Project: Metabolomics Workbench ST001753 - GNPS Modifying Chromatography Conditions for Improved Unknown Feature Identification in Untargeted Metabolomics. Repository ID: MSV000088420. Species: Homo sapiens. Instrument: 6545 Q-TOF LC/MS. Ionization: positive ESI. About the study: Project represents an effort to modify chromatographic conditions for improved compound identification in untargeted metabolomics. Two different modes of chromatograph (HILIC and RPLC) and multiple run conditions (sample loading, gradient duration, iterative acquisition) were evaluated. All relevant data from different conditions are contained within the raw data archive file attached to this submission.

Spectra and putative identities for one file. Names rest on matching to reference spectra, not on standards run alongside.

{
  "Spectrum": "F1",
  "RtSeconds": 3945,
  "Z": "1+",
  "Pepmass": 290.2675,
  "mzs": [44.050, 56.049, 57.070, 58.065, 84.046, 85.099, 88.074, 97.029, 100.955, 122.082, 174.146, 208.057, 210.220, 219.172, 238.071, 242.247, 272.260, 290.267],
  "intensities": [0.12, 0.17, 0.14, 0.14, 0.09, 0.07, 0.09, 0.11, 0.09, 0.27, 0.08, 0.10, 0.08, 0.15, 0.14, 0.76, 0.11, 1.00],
  "assignment": ["C2H6N+", "C3H6N+", "C4H9+", "C3H8N+", "C4H6NO+", "", "", "", "", "C4H12NO3+", "", "", "C14H28N+", "", "", "C15H32NO+", "C16H34NO2+", "C16H36NO3+ (precursor)"]
}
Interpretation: Ion formula C16H36NO3+; adduct and structure open.

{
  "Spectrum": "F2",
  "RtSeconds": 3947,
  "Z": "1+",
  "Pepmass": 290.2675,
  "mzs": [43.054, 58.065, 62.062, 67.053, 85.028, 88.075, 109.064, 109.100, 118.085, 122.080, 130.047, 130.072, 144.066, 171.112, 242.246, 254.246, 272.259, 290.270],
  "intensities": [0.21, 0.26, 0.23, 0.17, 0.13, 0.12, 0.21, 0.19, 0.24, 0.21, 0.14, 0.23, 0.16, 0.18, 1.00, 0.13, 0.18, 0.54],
  "assignment": ["C3H7+", "C3H8N+", "", "C5H7+", "C4H5O2+", "C4H10NO+", "C7H9O+", "C8H13+", "C5H12NO2+", "C4H12NO3+", "", "", "", "", "C15H32NO+", "C16H32NO+", "C16H34NO2+", "C16H36NO3+ (precursor)"]
}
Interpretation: Ion formula C16H36NO3+; adduct and structure open.

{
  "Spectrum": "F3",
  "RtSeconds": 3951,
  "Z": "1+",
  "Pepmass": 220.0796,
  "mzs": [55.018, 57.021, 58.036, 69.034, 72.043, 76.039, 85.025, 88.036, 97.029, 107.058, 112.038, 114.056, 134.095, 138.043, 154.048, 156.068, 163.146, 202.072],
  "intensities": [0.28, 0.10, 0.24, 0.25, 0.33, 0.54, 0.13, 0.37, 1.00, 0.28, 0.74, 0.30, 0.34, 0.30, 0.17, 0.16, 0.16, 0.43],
  "assignment": ["C3H3O+", "", "", "C4H5O+", "C3H6NO+", "C2H6NO2+", "", "", "C5H5O2+", "", "C5H6NO2+", "C5H8NO2+", "", "", "C7H8NO3+", "", "", "C8H12NO5+"]
}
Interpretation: Tentative composition C8H14NO6+.
Structure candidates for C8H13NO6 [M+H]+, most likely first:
CC(=O)NC1C(=O)OC(CO)C(O)C1O 28%
CC(=O)NC1C(=O)OC(C(O)CO)C1O 5%
O=C1COC2C(N1)OC(CO)C(O)C2O 3%
other 64%

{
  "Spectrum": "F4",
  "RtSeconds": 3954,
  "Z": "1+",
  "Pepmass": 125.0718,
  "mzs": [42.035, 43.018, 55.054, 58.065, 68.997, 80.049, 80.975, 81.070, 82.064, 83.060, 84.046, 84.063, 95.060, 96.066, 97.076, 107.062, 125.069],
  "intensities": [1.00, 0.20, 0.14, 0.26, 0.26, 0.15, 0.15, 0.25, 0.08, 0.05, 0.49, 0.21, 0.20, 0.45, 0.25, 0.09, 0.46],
  "assignment": ["C2H4N+", "C2H3O+", "C4H7+", "C3H8N+", "", "C5H6N+", "", "", "C5H8N+", "C4H7N2+", "", "", "C5H7N2+", "", "C5H9N2+", "", "C6H9N2O+ (precursor)"]
}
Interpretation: Ion formula C6H9N2O+; adduct and structure open.

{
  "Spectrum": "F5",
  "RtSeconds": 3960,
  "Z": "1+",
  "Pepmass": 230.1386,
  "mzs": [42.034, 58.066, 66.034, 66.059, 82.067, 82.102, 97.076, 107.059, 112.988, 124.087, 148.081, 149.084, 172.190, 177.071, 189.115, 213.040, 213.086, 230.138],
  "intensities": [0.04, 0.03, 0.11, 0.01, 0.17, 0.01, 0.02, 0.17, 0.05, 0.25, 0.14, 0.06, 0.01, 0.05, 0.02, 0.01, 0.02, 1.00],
  "assignment": ["C2H4N+", "C3H8N+", "C4H4N+", "", "C5H8N+", "", "C5H9N2+", "C6H7N2+", "", "C6H10N3+", "", "", "", "", "C10H13N4+", "", "", "C12H16N5+ (precursor)"]
}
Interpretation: Ion formula C12H16N5+; adduct and structure open.

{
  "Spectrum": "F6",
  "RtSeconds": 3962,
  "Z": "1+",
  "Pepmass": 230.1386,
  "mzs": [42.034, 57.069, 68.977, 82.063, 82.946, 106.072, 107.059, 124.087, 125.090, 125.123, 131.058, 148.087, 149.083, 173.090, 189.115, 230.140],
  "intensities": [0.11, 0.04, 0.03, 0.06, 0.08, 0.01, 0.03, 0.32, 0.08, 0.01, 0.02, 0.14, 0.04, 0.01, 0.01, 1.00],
  "assignment": ["C2H4N+", "C4H9+", "", "", "", "", "C6H7N2+", "C6H10N3+", "", "", "", "C8H10N3+", "C7H9N4+", "", "", "C12H16N5+ (precursor)"]
}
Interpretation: Ion formula C12H16N5+; adduct and structure open.

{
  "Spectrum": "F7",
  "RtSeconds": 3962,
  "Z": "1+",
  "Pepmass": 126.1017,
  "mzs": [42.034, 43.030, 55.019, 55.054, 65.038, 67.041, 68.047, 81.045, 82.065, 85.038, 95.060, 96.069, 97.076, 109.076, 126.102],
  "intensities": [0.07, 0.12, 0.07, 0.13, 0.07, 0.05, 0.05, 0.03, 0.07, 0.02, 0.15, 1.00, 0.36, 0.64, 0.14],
  "assignment": ["", "", "", "", "", "", "", "C4H5N2+", "C5H8N+", "", "C5H7N2+", "", "C5H9N2+", "C6H9N2+", "C6H12N3+ (precursor)"]
}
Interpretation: Putatively 3-methylhistamine (C6H11N3, [M+H]+): Cn1cncc1CCN

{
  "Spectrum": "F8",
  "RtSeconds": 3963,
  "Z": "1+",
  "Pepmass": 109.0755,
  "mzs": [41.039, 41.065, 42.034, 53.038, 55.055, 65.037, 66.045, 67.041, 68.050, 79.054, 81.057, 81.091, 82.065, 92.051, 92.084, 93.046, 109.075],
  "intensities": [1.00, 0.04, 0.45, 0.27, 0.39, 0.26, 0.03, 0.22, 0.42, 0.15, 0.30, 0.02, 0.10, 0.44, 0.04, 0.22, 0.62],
  "assignment": ["C3H5+", "", "C2H4N+", "C4H5+", "C4H7+", "C5H5+", "", "", "C4H6N+", "", "", "", "C5H8N+", "C6H6N+", "", "C5H5N2+", "C6H9N2+ (precursor)"]
}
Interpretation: Ion formula C6H9N2+; adduct and structure open. Possibly an in-source product of F7.

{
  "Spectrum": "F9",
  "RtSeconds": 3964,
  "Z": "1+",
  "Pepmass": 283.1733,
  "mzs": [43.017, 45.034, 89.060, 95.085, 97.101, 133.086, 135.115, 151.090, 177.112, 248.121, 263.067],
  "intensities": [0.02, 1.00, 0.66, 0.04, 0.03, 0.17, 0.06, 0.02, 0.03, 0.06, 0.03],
  "assignment": ["", "C2H5O+", "C4H9O2+ (piece *CCOCCO)", "C7H11+", "", "C6H13O3+ (piece *CCOCCOCCO)", "C10H15+", "", "", "", ""]
}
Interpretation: Best structure, with high confidence: Hexaethylene glycol, OCCOCCOCCOCCOCCOCCO (C12H26O7, [M+H]+).
Structure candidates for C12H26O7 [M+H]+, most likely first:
Hexaethylene glycol, OCCOCCOCCOCCOCCOCCO 95%
other 5%

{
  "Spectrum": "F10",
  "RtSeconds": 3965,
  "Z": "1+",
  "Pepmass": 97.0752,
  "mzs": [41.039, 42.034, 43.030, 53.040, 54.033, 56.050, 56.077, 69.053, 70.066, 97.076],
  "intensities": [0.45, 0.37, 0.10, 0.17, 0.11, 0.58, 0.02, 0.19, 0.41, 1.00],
  "assignment": ["C3H5+", "C2H4N+", "", "C4H5+", "C3H4N+", "C3H6N+", "", "", "C4H8N+", "C5H9N2+ (precursor)"]
}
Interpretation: Ion formula C5H9N2+; adduct and structure open.

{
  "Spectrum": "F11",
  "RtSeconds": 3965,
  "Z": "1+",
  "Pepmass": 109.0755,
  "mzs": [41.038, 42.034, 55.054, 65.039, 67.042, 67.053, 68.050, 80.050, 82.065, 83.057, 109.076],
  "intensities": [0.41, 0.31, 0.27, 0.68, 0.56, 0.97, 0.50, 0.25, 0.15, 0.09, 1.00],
  "assignment": ["C3H5+", "C2H4N+", "C4H7+", "C5H5+", "", "C5H7+", "C4H6N+", "C5H6N+", "C5H8N+", "", "C6H9N2+ (precursor)"]
}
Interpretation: Ion formula C6H9N2+; adduct and structure open.

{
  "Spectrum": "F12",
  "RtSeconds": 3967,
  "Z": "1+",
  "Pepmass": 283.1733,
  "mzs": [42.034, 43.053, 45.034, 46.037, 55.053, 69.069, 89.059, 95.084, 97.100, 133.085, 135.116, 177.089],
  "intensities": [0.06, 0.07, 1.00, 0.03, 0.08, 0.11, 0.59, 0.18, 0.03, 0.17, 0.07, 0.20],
  "assignment": ["", "C3H7+", "C2H5O+", "", "C4H7+", "C5H9+", "C4H9O2+ (piece *CCOCCO)", "C7H11+", "", "C6H13O3+ (piece *CCOCCOCCO)", "C10H15+", ""]
}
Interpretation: Best structure, with high confidence: Hexaethylene glycol, OCCOCCOCCOCCOCCOCCO (C12H26O7, [M+H]+).
Structure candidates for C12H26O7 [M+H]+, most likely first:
Hexaethylene glycol, OCCOCCOCCOCCOCCOCCO 94%
other 6%
